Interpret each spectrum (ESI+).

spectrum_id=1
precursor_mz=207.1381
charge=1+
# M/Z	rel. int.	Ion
93.0700	0.140	C7H9+
95.0856	0.126	C7H11+
105.0699	0.085	C8H9+
107.0855	0.062	C8H11+
109.0649	0.049	C7H9O+
111.0805	0.082	C7H11O+
119.0857	0.107	C9H11+
121.1013	0.078
123.0806	0.161	C8H11O+
133.1013	0.139
139.0755	0.118	C8H11O2+
147.0806	0.085	C10H11O+
147.1171	0.108	C11H15+
149.0962	0.066	C10H13O+
151.1120	0.394	C10H15O+
161.0965	0.065	C11H13O+
161.1326	0.086	C12H17+
165.0909	0.053	C10H13O2+
165.1276	0.112	C11H17O+
189.0914	0.051
189.1274	0.161	C13H17O+
207.1382	1.000	C13H19O2+ precursor
//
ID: Composition C13H19O2+; not identified further. (p = 1.00). Retention 8.4 min.

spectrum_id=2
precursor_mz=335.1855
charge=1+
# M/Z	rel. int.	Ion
81.0701	0.324	C6H9+
83.0857	1.000	C6H11+
95.0856	0.323	C7H11+
97.1013	0.359	C7H13+
107.0857	0.310	C8H11+
109.0648	0.263	C7H9O+
119.0856	0.322	C9H11+
133.1013	0.239
145.1014	0.258
157.1017	0.294	C12H13+
159.1172	0.286	C12H15+
171.1169	0.248	C13H15+
173.1326	0.237	C13H17+
257.1535	0.413	C17H21O2+
271.1695	0.317	C18H23O2+
275.1640	0.281	C17H23O3+
285.1495	0.364	C18H21O3+
289.1803	0.302	C18H25O3+
299.1646	0.297	C19H23O3+
303.1596	0.379	C18H23O4+
317.1750	0.492	C19H25O4+
335.1851	0.802	C19H27O5+ precursor
//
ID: Composition C19H27O5+; not identified further. (p = 1.00). Retention 8.4 min.

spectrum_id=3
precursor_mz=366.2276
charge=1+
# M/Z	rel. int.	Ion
89.0599	0.270
95.0856	0.234	C7H11+
107.0856	0.277	C8H11+
121.1012	0.217
133.1013	0.210
163.1484	0.254	C12H19+
225.1848	0.806	C14H25O2+
243.1388	0.214
271.1332	0.342	C17H19O3+
271.1694	0.368	C18H23O2+
285.1850	0.450	C19H25O2+
289.1435	0.224	C17H21O4+
289.1800	0.211	C18H25O3+
303.1591	0.517	C18H23O4+
303.1957	0.354	C19H27O3+
313.1800	0.506	C20H25O3+
317.1389	0.281
331.1538	0.508
331.1907	1.000	C20H27O4+
331.2484	0.427
349.1637	0.582
349.2016	0.772	C20H29O5+
//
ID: Ion C20H32NO5+, likely [M+NH4]+ of C20H28O5; structure open. (p = 1.00). Retention 8.5 min.

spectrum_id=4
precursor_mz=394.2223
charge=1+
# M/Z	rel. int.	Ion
93.0699	0.219	C7H9+
107.0857	0.291	C8H11+
119.0858	0.263	C9H11+
121.1014	0.199
129.0912	0.202	C7H13O2+
133.1011	0.272
135.0805	0.228
171.1170	0.195	C13H15+
271.1692	0.259	C18H23O2+
281.1538	0.236	C19H21O2+
285.1850	0.244	C19H25O2+
299.1642	0.436	C19H23O3+
313.1801	0.377	C20H25O3+
317.1748	0.307	C19H25O4+
327.1591	0.375	C20H23O4+
331.1906	0.538	C20H27O4+
341.1747	0.345	C21H25O4+
345.1701	0.530	C20H25O5+
359.1855	1.000	C21H27O5+
359.2233	0.233
377.1575	0.224
377.1965	0.791	C21H29O6+
//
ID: Ion C21H32NO6+, likely [M+NH4]+ of C21H28O6; structure open. (p = 0.95). Retention 8.5 min.

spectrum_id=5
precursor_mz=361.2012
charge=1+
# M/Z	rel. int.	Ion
93.0701	0.277	C7H9+
95.0857	0.312	C7H11+
107.0857	0.336	C8H11+
109.0649	0.220	C7H9O+
119.0857	0.280	C9H11+
121.1013	0.311
133.1015	0.229
135.0806	0.266
145.1012	0.310
149.0962	0.351	C10H13O+
157.1016	0.220	C12H13+
159.1171	0.318	C12H15+
161.0964	0.224	C11H13O+
171.1173	0.227	C13H15+
179.1067	0.350	C11H15O2+
187.1117	0.340	C13H15O+
235.1697	0.235	C15H23O2+
283.1693	0.242	C19H23O2+
329.1753	0.272	C20H25O4+
343.1557	0.231
343.1907	0.457	C21H27O4+
361.2006	1.000	C21H29O5+ precursor
//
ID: Composition C21H29O5+; not identified further. (p = 1.00). Retention 8.5 min.

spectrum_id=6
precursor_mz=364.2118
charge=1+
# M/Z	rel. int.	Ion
93.0701	0.138	C7H9+
95.0859	0.151	C7H11+
105.0700	0.129	C8H9+
107.0857	0.173	C8H11+
119.0856	0.141	C9H11+
133.1015	0.138
145.1013	0.150
171.1171	0.132	C13H15+
269.1535	0.279	C18H21O2+
283.1697	0.449	C19H23O2+
287.1280	0.130	C17H19O4+
287.1640	0.253	C18H23O3+
297.1494	0.174	C19H21O3+
301.1800	0.358	C19H25O3+
311.1645	0.283	C20H23O3+
315.1237	0.133
315.1594	0.234	C19H23O4+
329.1387	0.188
329.1752	0.907	C20H25O4+
347.1487	0.257
347.1858	1.000	C20H27O5+
364.2169	0.222
//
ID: Ion C20H30NO5+, likely [M+NH4]+ of C20H26O5; structure open. (p = 0.95). Retention 8.5 min.

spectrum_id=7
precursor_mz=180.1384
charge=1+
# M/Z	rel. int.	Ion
110.0601	0.009	C6H8NO+
111.0679	0.006
124.0759	0.179	C7H10NO+
136.0759	0.008	C8H10NO+
137.0837	0.130	C8H11NO+•
138.0915	0.020	C8H12NO+
180.1385	1.000	C11H18NO+ precursor
//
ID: Composition C11H18NO+; not identified further. (p = 1.00). Retention 8.5 min.

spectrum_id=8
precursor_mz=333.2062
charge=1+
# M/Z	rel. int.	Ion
93.0700	0.305	C7H9+
95.0856	0.331	C7H11+
107.0857	0.349	C8H11+
119.0857	0.305	C9H11+
121.1012	0.298
133.1014	0.342
135.0807	0.313
145.1013	0.286
157.1014	0.341	C12H13+
159.1172	0.391	C12H15+
171.1169	0.300	C13H15+
203.1064	0.288	C13H15O2+
213.1276	0.285	C15H17O+
255.1383	0.376	C17H19O2+
273.1487	0.373	C17H21O3+
273.1849	0.349	C18H25O2+
287.1643	0.349	C18H23O3+
297.1854	0.298	C20H25O2+
301.1437	0.336
315.1593	0.536
315.1959	0.694	C20H27O3+
333.2073	1.000	C20H29O4+ precursor
//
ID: Composition C20H29O4+; not identified further. (p = 1.00). Retention 8.5 min.

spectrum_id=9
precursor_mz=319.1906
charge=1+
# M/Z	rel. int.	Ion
93.0699	0.249	C7H9+
95.0857	0.213	C7H11+
107.0856	0.450	C8H11+
119.0858	0.305	C9H11+
121.1014	0.221
133.1014	0.255
135.0805	0.233
145.1014	0.336
151.1119	0.578	C10H15O+
157.1016	0.303	C12H13+
161.0964	0.219	C11H13O+
199.1124	0.232	C14H15O+
241.1594	0.214	C17H21O+
245.1539	0.211	C16H21O2+
259.1324	0.219	C16H19O3+
259.1695	0.285	C17H23O2+
273.1852	0.322	C18H25O2+
283.1697	0.328	C19H23O2+
287.1644	0.232
301.1439	0.254
301.1800	0.754	C19H25O3+
319.1904	1.000	C19H27O4+ precursor
//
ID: Level 3: related to the [M+H]+ ion of parthenolide, C=C1C(=O)OC2C1CCC(C)=CCCC1(C)OC21, with +C4H6O (+70.0419 Da). So [M+H]+ of C19H26O4. The link is tentative. Retention 8.6 min.

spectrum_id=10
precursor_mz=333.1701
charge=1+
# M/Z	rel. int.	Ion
93.0700	0.291	C7H9+
107.0857	0.434	C8H11+
119.0857	0.328	C9H11+
121.1011	0.327
135.0805	0.308
145.1016	0.329
147.1169	0.283	C11H15+
149.0963	0.553	C10H13O+
151.0391	0.467	C8H7O3+
157.1012	0.277	C12H13+
159.1173	0.280	C12H15+
163.1120	0.344	C11H15O+
209.1172	0.453	C12H17O3+
213.1275	0.276	C15H17O+
217.0864	0.354	C13H13O3+
255.1384	0.279	C17H19O2+
273.1127	0.290	C16H17O4+
297.1851	0.329
301.1438	0.687	C18H21O4+
315.1590	0.433	C19H23O4+
315.1960	0.488
333.1690	1.000	C19H25O5+ precursor
//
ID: Composition C19H25O5+; not identified further. (p = 1.00). Retention 8.6 min.

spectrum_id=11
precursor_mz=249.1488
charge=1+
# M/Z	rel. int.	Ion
93.0700	0.220	C7H9+
107.0856	0.622	C8H11+
119.0856	0.310	C9H11+
133.1012	0.890
145.1014	0.378
147.1170	0.312	C11H15+
151.1120	0.645	C10H15O+
157.1013	0.232	C12H13+
161.0963	0.316	C11H13O+
171.1169	0.271	C13H15+
175.0756	0.438	C11H11O2+
175.1118	0.215	C12H15O+
185.1332	0.249	C14H17+
189.0913	0.412	C12H13O2+
189.1275	0.702	C13H17O+
203.1433	0.505	C14H19O+
203.1798	0.210
217.0863	0.584
217.1215	0.275
231.1027	0.249
231.1380	0.770	C15H19O2+
249.1492	1.000	C15H21O3+ precursor
//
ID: Ion C15H21O3+, likely [M+H]+ of C15H20O3; structure open. Likely class: Prenol lipids. (p = 0.82). Retention 8.6 min.

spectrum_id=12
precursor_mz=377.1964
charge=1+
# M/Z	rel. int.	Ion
93.0701	0.277	C7H9+
95.0495	0.241	C6H7O+
95.0857	0.305	C7H11+
105.0699	0.293	C8H9+
107.0856	0.349	C8H11+
109.0651	0.267	C7H9O+
119.0856	0.267	C9H11+
121.1018	0.271
133.1013	0.346
135.0805	0.242
145.1015	0.258
159.1172	0.244	C12H15+
171.1173	0.269	C13H15+
173.1329	0.221	C13H17+
257.1537	0.229	C17H21O2+
299.1648	0.377	C19H23O3+
327.1578	0.256
341.1751	0.221	C21H25O4+
345.1697	0.302	C20H25O5+
359.1833	0.319
359.2250	0.260
377.1949	1.000	C21H29O6+ precursor
//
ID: Composition C21H29O6+; not identified further. Likely class: Prenol lipids. (p = 1.00). Retention 8.6 min.

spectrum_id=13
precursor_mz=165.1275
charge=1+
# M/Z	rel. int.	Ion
79.0545	0.020	C6H7+
81.0701	0.112	C6H9+
83.0858	0.009	C6H11+
91.0543	0.012	C7H7+
93.0701	0.020	C7H9+
95.0493	0.010	C6H7O+
95.0857	0.040	C7H11+
105.0700	0.096	C8H9+
107.0856	0.016	C8H11+
109.0650	0.160	C7H9O+
119.0858	0.046	C9H11+
121.1013	0.090
123.0806	0.014	C8H11O+
123.1170	0.018	C9H15+
137.1327	0.008	C10H17+
147.1170	0.043	C11H15+
165.1276	1.000	C11H17O+ precursor
//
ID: Composition C11H17O+; not identified further. (p = 1.00). Retention 8.7 min.

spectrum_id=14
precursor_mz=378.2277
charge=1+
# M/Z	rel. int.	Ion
93.0699	0.388	C7H9+
95.0493	0.576	C6H7O+
95.0857	0.528	C7H11+
107.0857	0.432	C8H11+
121.1013	0.634
131.0857	0.372	C10H11+
145.1013	0.362
149.0962	0.423	C10H13O+
165.0915	0.950	C10H13O2+
179.1068	0.456	C11H15O2+
261.1857	0.687	C17H25O2+
283.1697	0.413	C19H23O2+
289.1799	0.515	C18H25O3+
297.1852	0.477	C20H25O2+
315.1597	0.382	C19H23O4+
315.1956	0.554	C20H27O3+
329.1385	0.422
329.1758	0.467	C20H25O4+
343.1518	0.599
343.1967	0.887
361.1663	0.875
361.2015	1.000	C21H29O5+
//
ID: Ion C21H32NO5+, likely [M+NH4]+ of C21H28O5; structure open. (p = 0.95). Retention 8.7 min.

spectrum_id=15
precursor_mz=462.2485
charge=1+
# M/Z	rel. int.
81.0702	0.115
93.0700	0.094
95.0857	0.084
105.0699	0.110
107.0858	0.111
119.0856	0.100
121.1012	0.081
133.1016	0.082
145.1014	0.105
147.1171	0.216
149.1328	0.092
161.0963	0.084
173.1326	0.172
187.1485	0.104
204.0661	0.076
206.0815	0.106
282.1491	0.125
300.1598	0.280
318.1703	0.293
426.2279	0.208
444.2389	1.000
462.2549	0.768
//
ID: No confident match or formula. Retention 8.7 min.

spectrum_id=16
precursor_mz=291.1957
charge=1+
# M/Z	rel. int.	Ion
95.0857	0.174	C7H11+
97.0650	0.379	C6H9O+
107.0857	0.231	C8H11+
119.0857	0.225	C9H11+
133.1014	0.180
135.0805	0.207
145.1014	0.187
171.1170	0.267	C13H15+
173.1328	0.224	C13H17+
175.1122	0.172	C12H15O+
187.1483	0.180	C14H19+
189.1277	0.182	C13H17O+
215.1435	0.790	C15H19O+
231.1383	0.277	C15H19O2+
231.1745	0.238	C16H23O+
233.1541	0.438	C15H21O2+
245.1545	0.193	C16H21O2+
255.1748	0.250	C18H23O+
259.1334	0.186
273.1496	0.278
273.1852	1.000	C18H25O2+
291.1959	0.976	C18H27O3+ precursor
//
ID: Composition C18H27O3+; not identified further. (p = 1.00). Retention 8.7 min.

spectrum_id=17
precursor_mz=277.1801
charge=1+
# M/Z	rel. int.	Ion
81.0338	0.355	C5H5O+
81.0701	0.323	C6H9+
95.0856	0.289	C7H11+
105.0701	0.344	C8H9+
107.0856	0.328	C8H11+
121.0286	1.000	C7H5O2+
123.0805	0.396	C8H11O+
133.1016	0.305
137.0599	0.511	C8H9O2+
151.0757	0.574	C9H11O2+
171.1173	0.287	C13H15+
171.1382	0.518	C10H19O2+
199.1120	0.537	C14H15O+
201.1276	0.583	C14H17O+
203.1069	0.288	C13H15O2+
217.1228	0.532	C14H17O2+
227.1069	0.312
231.1381	0.286	C15H19O2+
245.1172	0.573
259.1335	0.452
259.1694	0.513	C17H23O2+
277.1797	0.634	C17H25O3+ precursor
//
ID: Composition C17H25O3+; not identified further. (p = 1.00). Retention 8.8 min.

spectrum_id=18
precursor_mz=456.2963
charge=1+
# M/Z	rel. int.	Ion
95.0856	1.000	C7H11+
105.0699	0.415	C8H9+
107.0858	0.596	C8H11+
109.0648	0.464	C7H9O+
109.1013	0.956	C8H13+
119.0856	0.573	C9H11+
123.0806	0.343	C8H11O+
125.0597	0.344	C7H9O2+
131.0860	0.370	C10H11+
133.1013	0.979
135.0805	0.522
137.0963	0.901	C9H13O+
147.0807	0.387	C10H11O+
149.0963	0.535	C10H13O+
151.0754	0.667	C9H11O2+
161.1326	0.398	C12H17+
169.0865	0.962	C9H13O3+
177.0912	0.540	C11H13O2+
195.1016	0.689	C11H15O3+
213.1115	0.864	C11H17O4+
385.2392	0.575
403.2501	0.984
//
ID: Ion C24H42NO7+, likely [M+NH4]+ of C24H38O7; structure open. (p = 0.98). Retention 8.8 min.

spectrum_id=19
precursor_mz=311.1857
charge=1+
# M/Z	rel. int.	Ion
81.0701	0.075	C6H9+
93.0699	0.073	C7H9+
101.0599	0.886	C5H9O2+
107.0857	0.151	C8H11+
109.0650	0.343	C7H9O+
111.0806	0.201	C7H11O+
129.0548	1.000	C6H9O3+
135.0806	0.116
139.1120	0.138	C9H15O+
163.0755	0.078	C10H11O2+
165.1277	0.245	C11H17O+
167.0858	0.071	C13H11+
181.0862	0.918	C10H13O3+
191.1067	0.093	C12H15O2+
223.0964	0.106	C12H15O4+
233.1540	0.412	C15H21O2+
251.1282	0.246	C14H19O4+
251.1649	0.212	C15H23O3+
261.1489	0.446	C16H21O3+
275.1646	0.126	C17H23O3+
279.1595	0.445	C16H23O4+
293.1761	0.267	C17H25O4+
//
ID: Composition C17H27O5+; not identified further. (p = 0.99). Retention 8.8 min.

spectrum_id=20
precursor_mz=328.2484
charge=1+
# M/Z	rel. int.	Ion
81.0702	0.064
93.0702	0.030
95.0857	0.070
99.0807	0.050
107.0858	0.035	C8H11+
119.0855	0.031
123.0805	0.056	C8H11O+
135.1168	0.038	C10H15+
140.1072	0.276	C8H14NO+
141.0910	0.043
158.1178	1.000	C8H16NO2+
176.1283	0.436	C8H18NO3+
181.0862	0.046
233.1536	0.035
251.1278	0.037
261.1491	0.034
275.1649	0.028
279.1594	0.033
293.1749	0.081
310.2381	0.124	C18H32NO3+
311.1854	0.050
328.2488	0.355	C18H34NO4+ precursor
//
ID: Level 3: C18H33NO4 | [M+H]+ | CC(C)CC1NC(=O)CCCCCCCC(C)OC(=O)CC1O or isomer. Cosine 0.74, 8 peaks. Retention 8.8 min.

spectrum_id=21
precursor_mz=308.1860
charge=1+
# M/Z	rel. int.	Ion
83.0495	0.050	C5H7O+
99.0806	0.301	C6H11O+
119.0857	0.060	C9H11+
133.0650	0.078	C9H9O+
145.1015	0.051
151.0755	0.142	C9H11O2+
157.1224	0.059	C9H17O2+
159.0806	0.057	C11H11O+
161.0599	0.240	C10H9O2+
185.0600	0.107
185.1330	0.057	C14H17+
193.0862	0.938	C11H13O3+
201.1277	0.096	C14H17O+
203.0703	0.058
213.1276	0.091	C15H17O+
217.0870	0.054
231.1382	0.104	C15H19O2+
245.1540	0.097	C16H21O2+
273.1491	0.181	C17H21O3+
273.1851	0.089
291.1596	1.000	C17H23O4+
308.1881	0.088	C17H26NO4+ precursor
//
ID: Ion C17H26NO4+, likely [M+NH4]+ of C17H22O4; structure open. (p = 0.98). Retention 8.8 min.

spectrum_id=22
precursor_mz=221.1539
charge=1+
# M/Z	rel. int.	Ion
93.0700	0.023
105.0700	0.069	C8H9+
107.0857	0.024
119.0857	0.106	C9H11+
121.1013	0.594
123.0805	0.342	C8H11O+
131.0856	0.048	C10H11+
133.1013	0.036
143.0858	0.018
145.1014	0.086
147.0806	0.030
147.1170	1.000	C11H15+
161.0962	0.051	C11H13O+
161.1326	0.110	C12H17+
163.1119	0.645	C11H15O+
165.0912	0.452	C10H13O2+
171.1169	0.055	C13H15+
174.1042	0.047
175.1122	0.018
189.1276	0.786	C13H17O+
203.1434	0.040	C14H19O+
221.1539	0.875	C14H21O2+ precursor
//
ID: Composition C14H21O2+; not identified further. (p = 1.00). Retention 8.8 min.

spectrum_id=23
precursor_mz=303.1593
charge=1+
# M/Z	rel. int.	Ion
93.0701	0.224	C7H9+
95.0857	0.190	C7H11+
105.0700	0.352	C8H9+
107.0856	0.257	C8H11+
119.0858	0.280	C9H11+
121.1013	0.246
131.0857	0.183	C10H11+
133.1013	0.263
143.0858	0.408	C11H11+
145.1015	0.291
157.1015	0.270	C12H13+
171.1169	0.176	C13H15+
183.1167	0.211	C14H15+
195.1170	0.206	C15H15+
197.1328	0.503	C15H17+
225.1280	0.235	C16H17O+
239.1438	0.235	C17H19O+
243.1380	0.402	C16H19O2+
257.1539	0.510	C17H21O2+
285.1488	0.590	C18H21O3+
285.1847	0.247
303.1590	1.000	C18H23O4+ precursor
//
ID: Composition C18H23O4+; not identified further. (p = 1.00). Retention 8.8 min.

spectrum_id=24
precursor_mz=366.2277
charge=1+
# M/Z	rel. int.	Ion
107.0858	0.257	C8H11+
119.0857	0.221	C9H11+
121.1013	0.243
133.1012	0.262
147.1166	0.219	C11H15+
157.1017	0.218	C12H13+
173.1324	0.209	C13H17+
185.1324	0.206	C14H17+
271.1697	0.377	C18H23O2+
285.1852	0.471	C19H25O2+
289.1440	0.201	C17H21O4+
289.1803	0.243	C18H25O3+
299.1645	0.284	C19H23O3+
303.1591	0.300	C18H23O4+
303.1958	0.403	C19H27O3+
313.1801	0.472	C20H25O3+
317.1386	0.273
317.1751	0.314	C19H25O4+
331.1541	0.305
331.1908	1.000	C20H27O4+
349.1641	0.385
349.2018	0.833	C20H29O5+
//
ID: Ion C20H32NO5+, likely [M+NH4]+ of C20H28O5; structure open. (p = 0.98). Retention 8.9 min.

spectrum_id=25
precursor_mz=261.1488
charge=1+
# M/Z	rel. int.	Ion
107.0856	0.200	C8H11+
111.0443	0.216	C6H7O2+
119.0857	0.137	C9H11+
131.0856	0.146	C10H11+
145.1013	0.178
147.1172	0.135	C11H15+
149.0963	0.134	C10H13O+
151.1119	0.428	C10H15O+
159.0807	0.163	C11H11O+
159.1170	0.182	C12H15+
173.1328	0.189	C13H17+
177.0912	0.868	C11H13O2+
187.1117	0.170	C13H15O+
201.0911	0.133	C13H13O2+
201.1275	0.314	C14H17O+
203.1068	0.218	C13H15O2+
215.1434	0.194	C15H19O+
219.1389	0.166	C14H19O2+
229.1228	0.160	C15H17O2+
243.1020	0.158
243.1385	0.319	C16H19O2+
261.1487	1.000	C16H21O3+ precursor
//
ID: Composition C16H21O3+; not identified further. (p = 1.00). Retention 8.9 min.

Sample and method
Source given for the study: Ocean Environmental Samples
Acquired on: Q Exactive
Run details: method: Q Exactive
Title: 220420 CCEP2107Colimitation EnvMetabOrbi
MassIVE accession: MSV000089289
